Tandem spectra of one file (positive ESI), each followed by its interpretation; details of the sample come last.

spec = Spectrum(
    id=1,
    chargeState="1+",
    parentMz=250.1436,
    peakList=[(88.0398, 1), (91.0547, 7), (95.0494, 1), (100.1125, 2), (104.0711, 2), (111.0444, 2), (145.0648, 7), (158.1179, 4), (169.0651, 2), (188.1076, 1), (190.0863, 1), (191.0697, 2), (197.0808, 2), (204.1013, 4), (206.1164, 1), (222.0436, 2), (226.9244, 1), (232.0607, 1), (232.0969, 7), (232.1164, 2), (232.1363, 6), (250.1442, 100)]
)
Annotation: Fragments: 158.1179 C8H16NO2+, 145.0648 C10H9O+, 91.0547 C7H7+. Composition C14H20NO3+; not identified further. Elutes at 1.3 min.

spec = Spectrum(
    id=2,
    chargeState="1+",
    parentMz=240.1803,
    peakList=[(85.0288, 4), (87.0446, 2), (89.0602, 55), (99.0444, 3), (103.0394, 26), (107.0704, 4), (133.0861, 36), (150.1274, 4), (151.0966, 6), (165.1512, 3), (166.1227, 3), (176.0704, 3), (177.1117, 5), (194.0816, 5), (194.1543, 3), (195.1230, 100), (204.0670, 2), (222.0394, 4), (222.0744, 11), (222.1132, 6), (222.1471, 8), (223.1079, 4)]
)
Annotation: Main product ions: 195.1230 C8H19O5+, 151.0966 C6H15O4+, 103.0394 C4H7O3+, 89.0602 C4H9O2+. Ion C10H26NO5+, likely [M+NH4]+ of C10H22O5; structure open. Elutes at 1.3 min.
Ranked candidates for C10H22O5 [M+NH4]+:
- 3,6,9,12-Tetraoxatetradecan-1-ol, CCOCCOCCOCCOCCO: 0.43
- other: 0.57

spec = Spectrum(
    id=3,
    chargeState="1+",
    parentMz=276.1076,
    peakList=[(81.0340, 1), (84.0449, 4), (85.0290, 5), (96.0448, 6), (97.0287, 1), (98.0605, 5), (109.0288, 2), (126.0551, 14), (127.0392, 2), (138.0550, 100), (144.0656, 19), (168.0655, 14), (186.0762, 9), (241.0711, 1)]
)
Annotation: Fragments: 168.0655 C8H10NO3+, 144.0656 C6H10NO3+, 138.0550 C7H8NO2+. Composition C11H18NO7+; not identified further. Elutes at 1.5 min.

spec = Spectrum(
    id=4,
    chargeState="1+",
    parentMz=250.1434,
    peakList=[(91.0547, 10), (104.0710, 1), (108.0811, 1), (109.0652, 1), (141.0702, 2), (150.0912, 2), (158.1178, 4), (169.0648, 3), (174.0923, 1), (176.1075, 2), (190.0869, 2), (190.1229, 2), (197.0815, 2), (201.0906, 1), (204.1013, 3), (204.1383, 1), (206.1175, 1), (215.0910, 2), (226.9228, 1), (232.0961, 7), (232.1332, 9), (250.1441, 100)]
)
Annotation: Fragment formulas: 232.1332 C14H18NO2+, 158.1178 C8H16NO2+, 91.0547 C7H7+. Composition C14H20NO3+; not identified further. Elutes at 1.5 min.

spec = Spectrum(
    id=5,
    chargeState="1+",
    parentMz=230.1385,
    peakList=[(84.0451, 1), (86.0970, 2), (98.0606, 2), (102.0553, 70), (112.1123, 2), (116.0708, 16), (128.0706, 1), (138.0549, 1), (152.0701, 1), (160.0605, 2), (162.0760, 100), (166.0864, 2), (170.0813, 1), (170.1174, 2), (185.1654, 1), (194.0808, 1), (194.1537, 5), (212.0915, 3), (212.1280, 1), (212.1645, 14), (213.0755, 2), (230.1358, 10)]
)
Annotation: Assigned ions: 162.0760 C6H12NO4+, 116.0708 C5H10NO2+, 102.0553 C4H8NO2+. Ion C11H20NO4+, likely [M+H]+ of C11H19NO4; structure open. Class: Carboxylic acids and derivatives. Elutes at 1.3 min.

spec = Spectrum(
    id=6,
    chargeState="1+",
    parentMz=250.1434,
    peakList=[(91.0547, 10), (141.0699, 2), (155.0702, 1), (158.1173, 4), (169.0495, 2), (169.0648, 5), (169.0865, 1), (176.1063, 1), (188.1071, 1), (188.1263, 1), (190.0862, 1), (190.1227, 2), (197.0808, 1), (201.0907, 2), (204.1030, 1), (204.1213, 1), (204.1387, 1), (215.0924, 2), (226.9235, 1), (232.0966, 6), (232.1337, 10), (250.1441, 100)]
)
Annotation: Main product ions: 232.1337 C14H18NO2+, 91.0547 C7H7+. Composition C14H20NO3+; not identified further. Elutes at 1.6 min.

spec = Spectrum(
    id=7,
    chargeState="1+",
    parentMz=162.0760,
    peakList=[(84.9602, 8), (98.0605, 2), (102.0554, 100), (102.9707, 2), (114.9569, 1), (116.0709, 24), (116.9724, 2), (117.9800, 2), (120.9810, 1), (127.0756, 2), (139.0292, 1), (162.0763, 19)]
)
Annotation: Main product ions: 116.0709 C5H10NO2+, 102.0554 C4H8NO2+. Ion C6H12NO4+, likely [M+H]+ of C6H11NO4; structure open. Elutes at 1.3 min.
Ranked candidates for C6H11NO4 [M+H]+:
- 2-(ethylamino)butanedioic acid, CCNC(CC(=O)O)C(=O)O: 0.13
- other: 0.87

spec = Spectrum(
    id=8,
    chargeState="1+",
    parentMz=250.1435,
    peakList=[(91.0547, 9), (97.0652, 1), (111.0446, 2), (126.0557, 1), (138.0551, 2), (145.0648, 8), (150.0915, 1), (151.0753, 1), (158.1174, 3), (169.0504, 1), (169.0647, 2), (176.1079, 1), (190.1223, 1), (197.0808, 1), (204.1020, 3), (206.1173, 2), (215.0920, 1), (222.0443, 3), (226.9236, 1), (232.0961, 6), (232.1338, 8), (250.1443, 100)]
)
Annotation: Fragment formulas: 232.1338 C14H18NO2+, 145.0648 C10H9O+, 91.0547 C7H7+. Composition C14H20NO3+; not identified further. Elutes at 1.4 min.

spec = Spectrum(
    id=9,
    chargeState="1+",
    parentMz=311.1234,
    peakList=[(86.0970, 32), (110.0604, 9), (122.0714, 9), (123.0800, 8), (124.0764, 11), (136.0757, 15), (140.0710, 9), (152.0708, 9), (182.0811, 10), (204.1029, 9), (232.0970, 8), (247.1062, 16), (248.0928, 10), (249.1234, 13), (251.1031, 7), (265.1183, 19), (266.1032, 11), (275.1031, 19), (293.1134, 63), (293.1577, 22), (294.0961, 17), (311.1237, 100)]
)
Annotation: Composition C14H19N2O6+; not identified further. Elutes at 1.5 min.

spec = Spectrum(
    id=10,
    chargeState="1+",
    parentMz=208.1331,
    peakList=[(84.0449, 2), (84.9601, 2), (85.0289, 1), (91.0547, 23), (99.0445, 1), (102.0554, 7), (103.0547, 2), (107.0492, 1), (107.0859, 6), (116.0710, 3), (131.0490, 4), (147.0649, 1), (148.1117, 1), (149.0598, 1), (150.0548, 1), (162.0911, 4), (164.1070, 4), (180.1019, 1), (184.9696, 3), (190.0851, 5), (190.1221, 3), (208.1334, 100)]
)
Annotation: Assigned ions: 107.0859 C8H11+, 102.0554 C4H8NO2+, 91.0547 C7H7+. Composition C12H18NO2+; not identified further. Elutes at 1.3 min.

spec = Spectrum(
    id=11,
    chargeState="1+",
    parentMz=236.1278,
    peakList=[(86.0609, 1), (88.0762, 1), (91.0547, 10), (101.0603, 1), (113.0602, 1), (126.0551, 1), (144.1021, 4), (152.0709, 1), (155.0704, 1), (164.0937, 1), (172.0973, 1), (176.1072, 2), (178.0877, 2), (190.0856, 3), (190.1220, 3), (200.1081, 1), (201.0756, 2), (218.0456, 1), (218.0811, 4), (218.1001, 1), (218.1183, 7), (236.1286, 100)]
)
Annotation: Assigned ions: 218.1183 C13H16NO2+, 91.0547 C7H7+. Composition C13H18NO3+; not identified further. Elutes at 1.4 min.

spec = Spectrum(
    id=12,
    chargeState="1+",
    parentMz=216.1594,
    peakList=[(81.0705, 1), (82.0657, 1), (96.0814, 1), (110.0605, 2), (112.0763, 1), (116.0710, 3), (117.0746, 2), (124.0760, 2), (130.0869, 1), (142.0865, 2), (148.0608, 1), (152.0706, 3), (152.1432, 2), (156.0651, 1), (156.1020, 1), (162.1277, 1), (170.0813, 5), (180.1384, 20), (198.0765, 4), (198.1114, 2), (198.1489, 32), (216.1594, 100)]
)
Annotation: Assigned ions: 198.1489 C11H20NO2+, 180.1384 C11H18NO+, 142.0865 C7H12NO2+, 116.0710 C5H10NO2+. Ion C11H22NO3+, likely [M+H]+ of C11H21NO3; structure open. Elutes at 1.4 min.

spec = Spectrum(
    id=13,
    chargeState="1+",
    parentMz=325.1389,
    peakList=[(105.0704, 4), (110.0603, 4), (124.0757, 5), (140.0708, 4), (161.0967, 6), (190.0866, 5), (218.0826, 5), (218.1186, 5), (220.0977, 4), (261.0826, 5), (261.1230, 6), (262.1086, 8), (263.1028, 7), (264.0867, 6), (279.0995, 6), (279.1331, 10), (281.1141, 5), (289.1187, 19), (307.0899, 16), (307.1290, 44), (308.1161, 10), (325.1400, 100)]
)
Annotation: Fragments: 307.1290 C15H19N2O5+, 289.1187 C15H17N2O4+. Composition C15H21N2O6+; not identified further. Elutes at 1.5 min.

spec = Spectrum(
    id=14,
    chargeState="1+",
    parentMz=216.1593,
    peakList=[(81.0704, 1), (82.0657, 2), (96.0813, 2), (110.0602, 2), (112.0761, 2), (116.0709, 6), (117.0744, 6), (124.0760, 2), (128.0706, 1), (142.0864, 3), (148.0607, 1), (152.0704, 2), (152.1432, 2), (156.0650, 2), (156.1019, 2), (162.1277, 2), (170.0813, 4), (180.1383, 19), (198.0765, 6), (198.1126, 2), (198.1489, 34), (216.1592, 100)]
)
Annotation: Fragment formulas: 198.1489 C11H20NO2+, 180.1383 C11H18NO+. Ion C11H22NO3+, likely [M+H]+ of C11H21NO3; structure open. Elutes at 1.3 min.

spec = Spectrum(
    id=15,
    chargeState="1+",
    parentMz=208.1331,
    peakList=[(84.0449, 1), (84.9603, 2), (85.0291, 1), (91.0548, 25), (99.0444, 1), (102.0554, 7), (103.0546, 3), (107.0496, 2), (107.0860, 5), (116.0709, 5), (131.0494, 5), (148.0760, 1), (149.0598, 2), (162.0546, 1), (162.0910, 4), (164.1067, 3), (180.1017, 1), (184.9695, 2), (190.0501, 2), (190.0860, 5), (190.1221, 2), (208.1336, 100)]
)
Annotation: Fragments: 131.0494 C9H7O+, 102.0554 C4H8NO2+, 91.0548 C7H7+. Composition C12H18NO2+; not identified further. Elutes at 1.4 min.

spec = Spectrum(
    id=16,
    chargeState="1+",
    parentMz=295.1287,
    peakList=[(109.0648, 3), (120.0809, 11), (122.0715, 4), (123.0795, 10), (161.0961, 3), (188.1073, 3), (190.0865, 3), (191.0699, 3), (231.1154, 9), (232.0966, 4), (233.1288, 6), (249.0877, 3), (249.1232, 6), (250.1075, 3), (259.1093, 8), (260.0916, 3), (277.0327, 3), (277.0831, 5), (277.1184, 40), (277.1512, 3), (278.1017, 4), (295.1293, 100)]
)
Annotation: Main product ions: 277.1184 C14H17N2O4+, 233.1288 C13H17N2O2+, 120.0809 C8H10N+. Composition C14H19N2O5+; not identified further. Elutes at 1.6 min.

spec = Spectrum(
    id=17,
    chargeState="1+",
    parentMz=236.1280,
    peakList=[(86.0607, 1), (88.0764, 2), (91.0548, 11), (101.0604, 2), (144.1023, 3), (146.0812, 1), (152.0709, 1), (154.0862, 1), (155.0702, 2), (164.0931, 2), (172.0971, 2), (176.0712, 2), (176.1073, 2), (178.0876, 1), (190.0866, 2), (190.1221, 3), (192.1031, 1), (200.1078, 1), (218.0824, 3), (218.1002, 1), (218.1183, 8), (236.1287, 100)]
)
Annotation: Peaks explained: 218.1183 C13H16NO2+, 91.0548 C7H7+. Composition C13H18NO3+; not identified further. Elutes at 1.5 min.

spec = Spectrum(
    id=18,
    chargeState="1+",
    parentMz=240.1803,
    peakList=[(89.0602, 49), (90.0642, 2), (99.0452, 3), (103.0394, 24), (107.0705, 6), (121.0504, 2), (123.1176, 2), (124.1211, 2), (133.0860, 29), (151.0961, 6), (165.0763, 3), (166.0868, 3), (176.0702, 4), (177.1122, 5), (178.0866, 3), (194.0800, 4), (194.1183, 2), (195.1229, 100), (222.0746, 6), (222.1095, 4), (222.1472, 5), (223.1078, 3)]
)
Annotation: Fragment formulas: 195.1229 C8H19O5+, 103.0394 C4H7O3+, 89.0602 C4H9O2+. Ion C10H26NO5+, likely [M+NH4]+ of C10H22O5; structure open. Elutes at 1.5 min.
Ranked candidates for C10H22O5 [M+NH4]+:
- 3,6,9,12-Tetraoxatetradecan-1-ol, CCOCCOCCOCCOCCO: 0.43
- other: 0.57

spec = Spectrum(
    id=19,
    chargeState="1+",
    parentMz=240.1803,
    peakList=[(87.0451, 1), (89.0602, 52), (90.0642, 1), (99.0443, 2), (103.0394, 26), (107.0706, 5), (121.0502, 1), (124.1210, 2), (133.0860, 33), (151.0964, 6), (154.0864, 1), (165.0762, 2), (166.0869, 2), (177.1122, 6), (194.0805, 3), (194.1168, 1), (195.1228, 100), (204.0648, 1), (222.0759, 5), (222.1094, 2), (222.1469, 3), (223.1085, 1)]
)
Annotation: Assigned ions: 195.1228 C8H19O5+, 89.0602 C4H9O2+. Ion C10H26NO5+, likely [M+NH4]+ of C10H22O5; structure open. Elutes at 1.6 min.
Ranked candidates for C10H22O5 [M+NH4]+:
- 3,6,9,12-Tetraoxatetradecan-1-ol, CCOCCOCCOCCOCCO: 0.43
- other: 0.57

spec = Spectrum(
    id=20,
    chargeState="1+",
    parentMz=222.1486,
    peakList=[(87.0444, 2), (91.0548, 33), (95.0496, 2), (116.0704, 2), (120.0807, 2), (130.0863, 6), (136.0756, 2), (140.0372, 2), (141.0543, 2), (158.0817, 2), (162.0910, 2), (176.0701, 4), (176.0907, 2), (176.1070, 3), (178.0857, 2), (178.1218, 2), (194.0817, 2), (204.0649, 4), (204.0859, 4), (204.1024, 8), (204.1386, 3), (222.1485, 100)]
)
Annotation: Main product ions: 204.1386 C13H18NO+, 176.1070 C11H14NO+, 130.0863 C6H12NO2+, 91.0548 C7H7+. Composition C13H20NO2+; not identified further. Elutes at 1.4 min.

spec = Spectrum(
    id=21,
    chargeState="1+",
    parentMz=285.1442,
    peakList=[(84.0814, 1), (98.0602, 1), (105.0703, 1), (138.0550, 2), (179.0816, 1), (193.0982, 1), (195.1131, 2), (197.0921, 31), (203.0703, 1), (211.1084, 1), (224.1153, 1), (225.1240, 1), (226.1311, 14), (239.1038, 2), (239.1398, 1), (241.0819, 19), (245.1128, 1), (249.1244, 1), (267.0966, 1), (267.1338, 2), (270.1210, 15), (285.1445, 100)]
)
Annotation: Losses: C4H8O2 (C4H8O2) to 197.0921. Palythene, C13H20N2O5, [M+H]+, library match (level 2). SMILES CC=CNC1=C(OC)C(=NCC(=O)O)CC(O)(CO)C1 Could also be CCC=NC1=C(OC)C(=NCC(=O)O)CC(O)(CO)C1. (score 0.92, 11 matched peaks). Elutes at 1.4 min.

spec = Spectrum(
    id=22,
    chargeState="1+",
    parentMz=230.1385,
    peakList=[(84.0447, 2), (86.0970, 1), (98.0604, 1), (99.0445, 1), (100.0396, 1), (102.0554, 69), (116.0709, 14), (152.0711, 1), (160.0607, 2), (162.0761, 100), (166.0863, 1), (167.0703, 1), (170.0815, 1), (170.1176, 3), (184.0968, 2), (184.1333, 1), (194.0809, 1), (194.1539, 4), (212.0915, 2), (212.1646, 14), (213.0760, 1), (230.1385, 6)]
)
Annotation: Fragment formulas: 162.0761 C6H12NO4+, 116.0709 C5H10NO2+, 102.0554 C4H8NO2+. Ion C11H20NO4+, likely [M+H]+ of C11H19NO4; structure open. Class: Carboxylic acids and derivatives. Elutes at 1.5 min.

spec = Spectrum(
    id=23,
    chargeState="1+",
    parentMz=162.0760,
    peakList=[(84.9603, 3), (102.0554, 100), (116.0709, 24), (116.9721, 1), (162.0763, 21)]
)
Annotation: Assigned ions: 116.0709 C5H10NO2+, 102.0554 C4H8NO2+. Ion C6H12NO4+, likely [M+H]+ of C6H11NO4; structure open. Elutes at 1.5 min.
Ranked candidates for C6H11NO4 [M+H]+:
- 2-(ethylamino)butanedioic acid, CCNC(CC(=O)O)C(=O)O: 0.13
- other: 0.87

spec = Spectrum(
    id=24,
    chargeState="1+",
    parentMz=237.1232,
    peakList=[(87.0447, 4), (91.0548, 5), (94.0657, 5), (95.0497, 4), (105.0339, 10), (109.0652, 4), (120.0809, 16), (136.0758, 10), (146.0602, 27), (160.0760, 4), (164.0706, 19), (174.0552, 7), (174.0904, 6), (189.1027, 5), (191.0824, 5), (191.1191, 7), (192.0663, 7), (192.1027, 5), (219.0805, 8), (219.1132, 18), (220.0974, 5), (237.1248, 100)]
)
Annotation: Composition C12H17N2O3+; not identified further. Elutes at 1.6 min.

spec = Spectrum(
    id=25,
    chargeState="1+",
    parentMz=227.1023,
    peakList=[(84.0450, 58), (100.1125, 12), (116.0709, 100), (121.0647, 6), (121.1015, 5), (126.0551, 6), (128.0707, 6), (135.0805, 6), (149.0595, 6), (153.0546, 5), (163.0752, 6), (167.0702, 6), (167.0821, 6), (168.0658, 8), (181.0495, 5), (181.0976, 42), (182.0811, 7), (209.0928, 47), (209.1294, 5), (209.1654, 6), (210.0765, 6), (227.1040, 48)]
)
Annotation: Fragment formulas: 209.0928 C10H13N2O3+, 182.0811 C9H12NO3+, 181.0976 C9H13N2O2+, 168.0658 C8H10NO3+, 116.0709 C5H10NO2+, 84.0450 C4H6NO+. Ion C10H15N2O4+, likely [M+H]+ of C10H14N2O4; structure open. Elutes at 1.6 min.

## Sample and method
Source given for the study: environmental samples
Acquired on: Q Exactive
Sample: method: C18 reverse phase, Q Exactive; material: seawater dissolved organic matter; extract: solid phase extraction (PPL), methanol elution; setting: nearshore; depth (m): 15
Study: DOM samples from Aruba 2019
Tags: dissolved organic matter
Repository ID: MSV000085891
